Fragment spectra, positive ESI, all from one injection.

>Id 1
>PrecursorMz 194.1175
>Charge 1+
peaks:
• 107.0490 44 <C7H7O+ (C4H9NO lost)>
• 135.0437 100 <C8H7O2+ (C3H9N lost)>
• 179.0483 5
• 194.1169 72 <precursor>
Composition C11H16NO2+; not identified further. (p = 0.99). tR 650 s.

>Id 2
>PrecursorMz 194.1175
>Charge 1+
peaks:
• 73.9462 5
• 86.9866 5
• 102.0546 7 <C4H8NO2+ (C7H8 lost)>
• 107.0489 50 <C7H7O+ (C4H9NO lost)>
• 119.1448 5
• 135.0437 100 <C8H7O2+ (C3H9N lost)>
• 194.1169 65 <precursor>
Composition C11H16NO2+; not identified further. (p = 0.99). tR 655 s.

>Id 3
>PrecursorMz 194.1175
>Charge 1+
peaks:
• 51.0147 5
• 70.0038 5
• 78.0432 5
• 98.0979 5
• 107.0490 48 <C7H7O+ (C4H9NO lost)>
• 135.0437 100 <C8H7O2+ (C3H9N lost)>
• 194.1169 60 <precursor>
Composition C11H16NO2+; not identified further. (p = 0.98). tR 661 s.

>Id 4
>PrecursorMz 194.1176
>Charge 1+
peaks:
• 51.0818 5
• 67.9483 5
• 79.1079 5
• 104.9328 5
• 107.0490 40 <C7H7O+ (C4H9NO lost)>
• 135.0438 100 <C8H7O2+ (C3H9N lost)>
• 156.9650 5
• 167.8402 5
• 194.1169 54 <precursor>
Composition C11H16NO2+; not identified further. (p = 0.99). tR 666 s.

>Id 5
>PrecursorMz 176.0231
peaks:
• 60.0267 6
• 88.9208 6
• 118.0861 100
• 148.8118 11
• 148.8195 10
Unassigned. tR 667 s.

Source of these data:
MS platform: Thermo Fusion
Sample: method: positive ion mode; run type: standard; material: metabolite standards
Study: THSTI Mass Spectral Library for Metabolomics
